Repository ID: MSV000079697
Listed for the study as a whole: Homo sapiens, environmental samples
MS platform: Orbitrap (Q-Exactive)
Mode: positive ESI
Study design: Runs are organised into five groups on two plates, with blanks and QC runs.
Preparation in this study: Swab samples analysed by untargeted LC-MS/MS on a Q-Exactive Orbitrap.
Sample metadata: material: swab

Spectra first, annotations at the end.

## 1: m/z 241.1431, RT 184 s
strong (>30%): 81.0705 [C6H9+] 83.0497 [C5H7O+] 85.0653 [C5H9O+] 93.0703 [C7H9+] 95.0496 [C6H7O+] 95.0860 [C7H11+] 97.0652 [C6H9O+] 99.0444 [C5H7O2+] 101.0601 [C5H9O2+] 105.0702 [C8H9+] 107.0858 [C8H11+] 109.0651 [C7H9O+] 111.0807 [C7H11O+] 119.0857 [C9H11+] 121.1013 [C9H13+] 123.0806 123.1171 [C9H15+] 125.0962 127.0755 [C7H11O2+] 133.1012 [C10H13+] 137.0959 [C9H13O+] 139.1116 [C9H15O+] 147.1168 [C11H15+] 151.0754 [C9H11O2+] 165.1297 196.1361 205.1228 [C13H17O2+] 207.1377 223.1363 225.1482 241.1428 [C13H21O4+ precursor]
medium (5-30%): 99.0808 [C6H11O+] 109.1016 [C8H13+] 145.1011 [C11H13+] 149.0960 [C10H13O+] 151.1116 [C10H15O+]
## 2: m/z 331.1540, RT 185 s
strong (>30%): 137.0597 [C8H9O2+] 149.0597 [C9H9O2+] 151.0753 [C9H11O2+] 167.0704 [C9H11O3+] 189.0910 [C12H13O2+] 227.1065 [C15H15O2+] 255.1014 [C16H15O3+] 287.1274 [C17H19O4+]
medium (5-30%): 81.0704 [C6H9+] 91.0546 [C7H7+] 93.0703 [C7H9+] 95.0495 [C6H7O+] 95.0860 [C7H11+] 99.0445 [C5H7O2+] 109.0650 [C7H9O+] 119.0492 [C8H7O+] 123.0806 125.0963 135.0806 [C9H11O+] 152.0787 157.0668 161.0596 [C10H9O2+] 163.0753 [C10H11O2+] 165.0910 [C10H13O2+] 195.0829 211.0753 [C14H11O2+] 223.0759 225.0908 [C15H13O2+] 253.0856 [C16H13O3+] 253.1220 [C17H17O2+] 256.1088 285.1164 288.1037 288.1352 313.1482 331.1568 [C19H23O5+ precursor]
## 3: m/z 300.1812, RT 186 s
strong (>30%): 99.0445 [C5H7O2+] 183.1014 [C10H15O3+] 205.1221 [C13H17O2+] 223.1327 [C13H19O3+] 247.1325 [C15H19O3+] 265.1431 [C15H21O4+] 283.1536 [C15H23O5+]
medium (5-30%): 81.0704 [C6H9+] 83.0496 [C5H7O+] 93.0703 [C7H9+] 95.0495 [C6H7O+] 95.0860 [C7H11+] 97.0662 101.0601 [C5H9O2+] 107.0494 [C7H7O+] 107.0858 [C8H11+] 109.0652 [C7H9O+] 109.1015 [C8H13+] 111.0820 119.0857 [C9H11+] 121.0664 123.0820 125.0962 137.0960 [C9H13O+] 139.0754 [C8H11O2+] 149.0960 [C10H13O+] 155.1068 [C9H15O2+] 163.1116 [C11H15O+] 165.0908 [C10H13O2+] 167.1066 [C10H15O2+] 179.1065 [C11H15O2+] 187.1118 [C13H15O+] 224.1397 241.0851 266.1467 284.1569
## 4: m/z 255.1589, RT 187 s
strong (>30%): 149.0596 169.0858 [C9H13O3+]
medium (5-30%): 81.0704 [C6H9+] 93.0704 [C7H9+] 95.0496 [C6H7O+] 95.0859 [C7H11+] 99.0444 [C5H7O2+] 105.0337 [C7H5O+] 107.0858 [C8H11+] 109.0650 [C7H9O+] 111.0808 [C7H11O+] 123.0806 125.0977 133.1012 [C10H13+] 141.0909 [C8H13O2+] 150.0630 151.0751 [C9H11O2+] 151.1115 [C10H15O+] 170.0892 209.1533 [C13H21O2+] 237.1487 [C14H21O3+] 255.1629
weak (<5%): 79.0549 83.0497 [C5H7O+] 97.0651 [C6H9O+] 101.0600 [C5H9O2+] 105.0702 [C8H9+] 109.1015 [C8H13+] 119.0858 [C9H11+] 121.1013 125.0599 137.0962 [C9H13O+] 153.0909 179.1066 [C11H15O2+] 219.1374 [C14H19O2+] 224.0370
## 5: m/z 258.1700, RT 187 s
strong (>30%): 86.0606 [C4H8NO+] 95.0860 [C7H11+] 104.0709 [C4H10NO2+] 155.1066 [C9H15O2+]
medium (5-30%): 85.0290 [C4H5O2+] 87.0446 [C4H7O2+] 93.0703 [C7H9+] 109.1015 [C8H13+] 119.0857 [C9H11+] 137.0960 [C9H13O+] 154.1224 [C9H16NO+] 156.1099 222.1487 [C13H20NO2+] 225.1483 240.1591 [C13H22NO3+] 258.1696 [C13H24NO4+ precursor]
weak (<5%): 79.0549 81.0705 87.0638 91.0547 95.0495 96.0892 99.0445 99.0810 101.0600 105.0752 107.0857 111.0806 113.0599 [C6H9O2+] 120.0892 127.1118 138.0996 194.1538 207.1380 223.1525 241.1622
## 6: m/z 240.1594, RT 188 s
strong (>30%): 154.1225 [C9H16NO+] 194.1538 [C12H20NO+] 222.1487 [C13H20NO2+] 240.1592 [C13H22NO3+ precursor]
medium (5-30%): 84.0449 [C4H6NO+] 86.0606 [C4H8NO+] 87.0445 [C4H7O2+] 99.0445 [C5H7O2+] 107.0858 [C8H11+] 109.1015 [C8H13+] 137.0961 [C9H13O+] 155.1261 166.0861 [C9H12NO2+] 195.1570 223.1516
weak (<5%): 79.0548 81.0704 [C6H9+] 83.0497 85.0653 93.0703 95.0496 95.0860 [C7H11+] 97.0651 98.0604 [C5H8NO+] 109.0651 111.0809 119.0857 [C9H11+] 121.1013 123.0806 123.1169 125.0961 149.0958 153.0906 163.1115 204.1376 223.1322
## 7: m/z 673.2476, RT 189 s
strong (>30%): 151.0389 [C8H7O3+] 181.0493 [C9H9O4+]
medium (5-30%): 137.0597 [C8H9O2+] 182.0528 199.0599 [C9H11O5+]
weak (<5%): 81.0340 85.0289 97.0288 109.0286 123.0441 125.0597 140.0467 151.0750 155.0702 163.0753 169.0494 171.0654 183.0543 189.0910 287.1276 295.0807 313.0908 325.0912 331.1548 343.1013 447.3456
## 8: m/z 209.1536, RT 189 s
strong (>30%): 149.0596 165.1273 [C11H17O+] 209.1534 [C13H21O2+ precursor]
medium (5-30%): 81.0341 [C5H5O+] 81.0704 [C6H9+] 83.0497 [C5H7O+] 93.0703 [C7H9+] 95.0495 [C6H7O+] 95.0859 [C7H11+] 99.0444 [C5H7O2+] 99.0808 [C6H11O+] 105.0338 [C7H5O+] 105.0702 [C8H9+] 107.0858 [C8H11+] 109.0650 [C7H9O+] 109.1014 [C8H13+] 111.0806 [C7H11O+] 119.0856 [C9H11+] 121.0649 [C8H9O+] 121.1013 [C9H13+] 123.0805 123.1169 [C9H15+] 127.0754 [C7H11O2+] 133.1012 [C10H13+] 135.0803 [C9H11O+] 147.1166 [C11H15+] 149.0959 [C10H13O+] 149.1323 [C11H17+] 151.1116 [C10H15O+] 153.0908 [C9H13O2+] 166.1306 173.1323 [C13H17+] 191.1429 [C13H19O+]
weak (<5%): 131.0854 137.0960 [C9H13O+] 193.1221

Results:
1 (241.1431): Ion formula C13H21O4+; adduct and structure open. Confidence 0.92.
2 (331.1540): Likely formula C19H22O5 ([M+H]+, ion C19H23O5+). Confidence 0.95.
3 (300.1812): Likely formula C15H22O5 ([M+NH4]+, ion C15H26NO5+).
4 (255.1589): Ion formula C14H23O4+; adduct and structure open.
5 (258.1700): Likely formula C13H23NO4 ([M+H]+, ion C13H24NO4+). Confidence 0.89.
6 (240.1594): Ion formula C13H22NO3+; adduct and structure open.
7 (673.2476): Ion formula C34H41O14+; adduct and structure open. Confidence 0.97.
8 (209.1536): Ion formula C13H21O2+; adduct and structure open. Co-elutes with 4, which gives this ion as a fragment: possibly formed in the source.
